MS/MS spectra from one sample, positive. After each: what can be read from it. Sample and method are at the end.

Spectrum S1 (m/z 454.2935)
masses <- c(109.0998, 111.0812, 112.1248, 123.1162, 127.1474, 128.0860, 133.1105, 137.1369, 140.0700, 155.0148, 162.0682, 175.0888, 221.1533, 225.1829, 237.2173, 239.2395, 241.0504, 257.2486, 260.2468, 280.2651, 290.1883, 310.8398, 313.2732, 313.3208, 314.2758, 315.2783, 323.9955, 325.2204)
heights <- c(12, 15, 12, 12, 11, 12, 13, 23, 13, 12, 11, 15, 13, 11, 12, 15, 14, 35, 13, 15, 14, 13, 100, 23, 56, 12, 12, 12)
annotation <- c(NA, "C7H11O+", NA, "C9H15+", "C9H19+", NA, NA, NA, "C7H10NO2+", NA, NA, NA, "C14H21O2+", NA, NA, NA, NA, "C16H33O2+ loss of C5H12NO5P", NA, NA, "C14H29NO3P+ loss of C7H16O4", NA, "C19H37O3+ loss of C2H8NO4P", NA, NA, NA, NA, NA)
Which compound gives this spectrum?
Lipid: LPE 16:0 (C21H44NO7P, [M+H]+). RT 6.1 min.

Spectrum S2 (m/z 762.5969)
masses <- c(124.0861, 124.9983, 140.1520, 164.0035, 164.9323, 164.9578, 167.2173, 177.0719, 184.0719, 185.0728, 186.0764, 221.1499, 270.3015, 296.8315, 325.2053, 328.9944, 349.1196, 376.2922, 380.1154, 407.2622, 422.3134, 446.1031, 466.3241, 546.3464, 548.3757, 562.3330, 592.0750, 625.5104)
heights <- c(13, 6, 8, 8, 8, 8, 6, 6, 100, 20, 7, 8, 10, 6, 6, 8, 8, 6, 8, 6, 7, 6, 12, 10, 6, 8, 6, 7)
annotation <- c(NA, NA, NA, NA, NA, "C3H2O6P+", NA, NA, "C5H15NO4P+", NA, NA, NA, NA, NA, NA, NA, NA, NA, NA, NA, NA, NA, NA, NA, NA, NA, NA, NA)
What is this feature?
PC 34:0, C42H84NO8P, [M+H]+; phosphatidylcholine by its class-specific fragments. RT 7.0 min.

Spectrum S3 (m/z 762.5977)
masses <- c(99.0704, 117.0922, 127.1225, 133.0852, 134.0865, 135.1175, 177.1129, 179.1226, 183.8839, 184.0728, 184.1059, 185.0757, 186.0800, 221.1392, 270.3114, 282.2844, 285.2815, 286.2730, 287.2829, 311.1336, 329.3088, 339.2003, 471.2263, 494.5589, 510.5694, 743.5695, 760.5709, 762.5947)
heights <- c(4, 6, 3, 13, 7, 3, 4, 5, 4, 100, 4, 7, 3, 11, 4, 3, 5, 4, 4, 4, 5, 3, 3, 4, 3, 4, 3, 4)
annotation <- c(NA, NA, NA, NA, NA, NA, NA, NA, NA, "C5H15NO4P+", NA, NA, NA, NA, NA, NA, NA, NA, NA, NA, NA, NA, NA, NA, NA, NA, NA, "C42H85NO8P+ precursor")
Annotation?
PC 34:0, C42H84NO8P, [M+H]+; phosphatidylcholine by its class-specific fragments. RT 7.5 min.

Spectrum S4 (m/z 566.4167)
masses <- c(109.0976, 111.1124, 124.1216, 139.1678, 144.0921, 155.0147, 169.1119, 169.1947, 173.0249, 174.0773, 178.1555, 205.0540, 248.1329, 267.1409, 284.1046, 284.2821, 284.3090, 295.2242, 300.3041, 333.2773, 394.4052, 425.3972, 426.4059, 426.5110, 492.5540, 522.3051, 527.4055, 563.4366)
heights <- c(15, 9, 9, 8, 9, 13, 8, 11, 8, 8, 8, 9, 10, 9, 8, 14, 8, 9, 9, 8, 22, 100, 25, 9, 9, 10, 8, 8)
annotation <- c(NA, NA, NA, NA, NA, NA, NA, "C12H25+", NA, NA, NA, NA, NA, NA, NA, NA, NA, NA, NA, NA, "C26H52NO+ loss of C3H9O6P", "C27H53O3+ loss of C2H8NO4P", NA, NA, NA, NA, "C27H60O7P+ loss of C2HN", NA)
What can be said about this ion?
lysophosphatidylethanolamine; LPE 24:0; C29H60NO7P; [M+H]+. RT 9.1 min.

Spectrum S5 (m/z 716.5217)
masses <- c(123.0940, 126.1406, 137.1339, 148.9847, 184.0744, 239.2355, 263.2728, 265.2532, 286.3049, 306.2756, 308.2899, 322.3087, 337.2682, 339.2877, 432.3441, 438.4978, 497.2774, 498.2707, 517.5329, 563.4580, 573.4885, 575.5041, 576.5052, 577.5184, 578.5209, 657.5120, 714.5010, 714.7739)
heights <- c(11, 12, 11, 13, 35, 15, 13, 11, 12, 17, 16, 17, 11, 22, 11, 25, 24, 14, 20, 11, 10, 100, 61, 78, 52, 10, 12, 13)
annotation <- c(NA, NA, NA, NA, "C12H10NO+", "C16H31O+", "C19H35+", "C18H33O+", NA, NA, NA, "C21H40NO+", NA, "C21H39O3+", NA, NA, NA, NA, "C36H69O+ loss of C3H6NO7P", "C35H64O3P+ loss of C4H11NO5", "C37H65O4+ loss of C2H10NO4P", "C37H67O4+ loss of C2H8NO4P", NA, "C37H69O4+ loss of C2H6NO4P", NA, NA, NA, NA)
Annotation?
Composition C39H75NO8P+; not identified further. Class: Glycerophospholipids. (p = 0.99). RT 10.1 min.

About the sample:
Organism listed for the study: Pseudomonas aeruginosa group
Acquired on: maXis
Study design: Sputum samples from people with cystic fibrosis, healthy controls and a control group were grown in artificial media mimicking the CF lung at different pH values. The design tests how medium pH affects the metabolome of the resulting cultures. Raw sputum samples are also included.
Setting: pH 7
Material: sputum culture in artificial CF medium
Title: WinCF pH Experiments
Accession: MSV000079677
